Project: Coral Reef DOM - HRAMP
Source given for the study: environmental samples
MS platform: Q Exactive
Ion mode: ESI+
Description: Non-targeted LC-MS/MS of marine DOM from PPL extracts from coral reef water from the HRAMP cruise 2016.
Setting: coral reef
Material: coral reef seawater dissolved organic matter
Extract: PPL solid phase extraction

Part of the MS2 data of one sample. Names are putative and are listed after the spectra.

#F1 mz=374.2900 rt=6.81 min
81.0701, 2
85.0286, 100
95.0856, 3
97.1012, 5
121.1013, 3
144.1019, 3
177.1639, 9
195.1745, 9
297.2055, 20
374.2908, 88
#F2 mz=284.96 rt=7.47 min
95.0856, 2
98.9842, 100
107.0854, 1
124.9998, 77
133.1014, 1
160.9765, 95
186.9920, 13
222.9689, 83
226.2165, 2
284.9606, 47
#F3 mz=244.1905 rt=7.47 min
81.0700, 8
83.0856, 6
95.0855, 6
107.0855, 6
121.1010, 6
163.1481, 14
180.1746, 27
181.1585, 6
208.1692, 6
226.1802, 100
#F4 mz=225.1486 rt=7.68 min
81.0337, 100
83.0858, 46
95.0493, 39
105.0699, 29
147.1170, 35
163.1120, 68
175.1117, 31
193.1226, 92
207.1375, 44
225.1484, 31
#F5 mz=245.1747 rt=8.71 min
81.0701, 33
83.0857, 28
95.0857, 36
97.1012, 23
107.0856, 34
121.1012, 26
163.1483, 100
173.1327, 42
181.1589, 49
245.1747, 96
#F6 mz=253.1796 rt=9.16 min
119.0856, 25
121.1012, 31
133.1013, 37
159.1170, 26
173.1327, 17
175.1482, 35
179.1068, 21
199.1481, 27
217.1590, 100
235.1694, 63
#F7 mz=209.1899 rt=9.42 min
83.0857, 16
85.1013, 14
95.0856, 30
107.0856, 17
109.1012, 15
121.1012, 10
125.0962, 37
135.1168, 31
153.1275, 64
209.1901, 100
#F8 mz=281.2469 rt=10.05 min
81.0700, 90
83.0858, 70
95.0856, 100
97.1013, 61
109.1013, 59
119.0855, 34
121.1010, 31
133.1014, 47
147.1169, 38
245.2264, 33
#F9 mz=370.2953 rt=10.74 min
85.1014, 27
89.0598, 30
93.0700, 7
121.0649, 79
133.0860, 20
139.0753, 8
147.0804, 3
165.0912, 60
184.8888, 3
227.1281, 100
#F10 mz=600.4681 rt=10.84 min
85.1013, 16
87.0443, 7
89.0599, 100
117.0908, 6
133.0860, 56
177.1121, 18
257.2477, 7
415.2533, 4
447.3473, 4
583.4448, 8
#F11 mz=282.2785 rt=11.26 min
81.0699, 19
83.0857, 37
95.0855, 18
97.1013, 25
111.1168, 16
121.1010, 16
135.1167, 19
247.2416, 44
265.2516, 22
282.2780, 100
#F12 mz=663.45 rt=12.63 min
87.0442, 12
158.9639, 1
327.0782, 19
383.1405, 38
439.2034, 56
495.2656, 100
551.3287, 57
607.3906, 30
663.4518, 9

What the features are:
F1 (374.2900): Lipid: CAR 13:0;O (C20H39NO5, [M+H]+).
Fragment ions: 85.0286 C4H5O2+; 97.1012 C7H13+; 177.1639 C13H21+; 195.1745 C13H23O+; 297.2055 C17H29O4+; 374.2908 C20H40NO5+ (precursor)
F2 (284.9600): Neutral formula C6H12Cl3O4P ([M+H]+); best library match Tris(2-chloroethyl) phosphate, SMILES O=P(OCCCl)(OCCCl)OCCCl. Belongs to Organic acids and derivatives / Organic phosphoric acids and derivatives.
F3 (244.1905): Putatively N-Undecanoylglycine (C13H25NO3, [M+H]+): CCCCCCCCCCC(=O)NCC(=O)O Branching and double-bond position are not determined by this spectrum. (Carboxylic acids and derivatives).
Fragment ions: 81.0700 C6H9+; 83.0856 C6H11+; 95.0855 C7H11+; 107.0855 C8H11+; 121.1010 C9H13+; 163.1481 C12H19+; 180.1746 C12H22N+; 181.1585 C12H21O+; 226.1802 C13H24NO2+
F4 (225.1486): Formula only (level 4): C13H20O3, [M+H]+.
Fragment ions: 81.0337 C5H5O+; 83.0858 C6H11+; 95.0493 C6H7O+; 105.0699 C8H9+; 147.1170 C11H15+; 163.1120 C11H15O+; 175.1117 C12H15O+; 193.1226 C12H17O2+; 207.1375 C13H19O2+; 225.1484 C13H21O3+ (precursor)
F5 (245.1747): Formula C13H24O4, ion [M+H]+. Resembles Brassylic acid (O=C(O)CCCCCCCCCCCC(=O)O) but not peak for peak; possibly an isomer. Lipid shorthand: FA 13:1;O2. Branching and double-bond position are not determined by this spectrum. Belongs to Lipids and lipid-like molecules > Fatty Acyls.
Fragment ions: 81.0701 C6H9+; 83.0857 C6H11+; 95.0857 C7H11+; 97.1012 C7H13+; 107.0856 C8H11+; 121.1012 C9H13+; 163.1483 C12H19+; 173.1327 C13H17+; 181.1589 C12H21O+; 245.1747 C13H25O4+ (precursor)
F6 (253.1796): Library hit: 7-methylidene-10-oxo-4-propan-2-ylundec-5-enoic acid; C15H24O3; [M+H]+; C=C(C=CC(CCC(=O)O)C(C)C)CCC(C)=O. Belongs to Lipids and lipid-like molecules / Fatty Acyls.
Fragment ions: 119.0856 C9H11+; 121.1012 C9H13+; 133.1013 C10H13+; 159.1170 C12H15+; 173.1327 C13H17+; 175.1482 C13H19+; 179.1068 C11H15O2+; 199.1481 C15H19+; 217.1590 C15H21O+; 235.1694 C15H23O2+
F7 (209.1899): C14H26O2, seen as [M+H-H2O]+. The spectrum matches 2,4,7,9-Tetramethyl-5-decyne-4,7-diol, C(C)(O)(C#CC(C)(O)CC(C)C)CC(C)C (MSI level 2). (Organic oxygen compounds > Organooxygen compounds).
Fragment ions: 83.0857 C6H11+; 85.1013 C6H13+; 95.0856 C7H11+; 107.0856 C8H11+; 109.1012 C8H13+; 121.1012 C9H13+; 125.0962 C8H13O+ (*C#CC(C)(O)CC(C)C); 135.1168 C10H15+; 153.1275 C10H17O+; 209.1901 C14H25O+ (precursor)
F8 (281.2469): Level 3: C18H32O2 | [M+H]+ | FA 18:2 or isomer.
Fragment ions: 81.0700 C6H9+; 83.0858 C6H11+; 95.0856 C7H11+; 97.1013 C7H13+; 109.1013 C8H13+; 119.0855 C9H11+; 121.1010 C9H13+; 133.1014 C10H13+; 147.1169 C11H15+; 245.2264 C18H29+
F9 (370.2953): [M+NH4]+ of MG 18:3, C21H36O4; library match, given at the level the spectrum supports.
Fragment ions: 85.1014 C6H13+; 93.0700 C7H9+; 121.0649 C8H9O+; 139.0753 C8H11O2+; 147.0804 C10H11O+; 165.0912 C10H13O2+; 227.1281 C12H19O4+
F10 (600.4681): Neutral formula C30H62O10 ([M+NH4]+); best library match Polidocanol, SMILES CCCCCCCCCCCCOCCOCCOCCOCCOCCOCCOCCOCCOCCO. The spectrum does not place double bonds or branches.
Fragment ions: 85.1013 C6H13+; 87.0443 C4H7O2+; 89.0599 C4H9O2+; 117.0908 C6H13O2+; 133.0860 C6H13O3+; 177.1121 C8H17O4+; 257.2477 C16H33O2+; 415.2533 C18H39O10+
F11 (282.2785): [M+H]+ of C18H35NO. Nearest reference: FA 18:1 amide; the fit is partial.
Fragment ions: 81.0699 C6H9+; 83.0857 C6H11+; 95.0855 C7H11+; 97.1013 C7H13+; 111.1168 C8H15+; 121.1010 C9H13+; 135.1167 C10H15+; 247.2416 C18H31+; 265.2516 C18H33O+; 282.2780 C18H36NO+ (precursor)
F12 (663.4500): [M+H]+ of Tris(2,4-di-tert-butylphenyl)phosphate (C42H63O4P); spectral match. CC(C)(C)c1ccc(OP(=O)(Oc2ccc(C(C)(C)C)cc2C(C)(C)C)Oc2ccc(C(C)(C)C)cc2C(C)(C)C)c(C(C)(C)C)c1.
Fragment ions: 383.1405 C22H24O4P+; 439.2034 C26H32O4P+; 495.2656 C30H40O4P+; 551.3287 C34H48O4P+; 607.3906 C38H56O4P+; 663.4518 C42H64O4P+ (precursor)
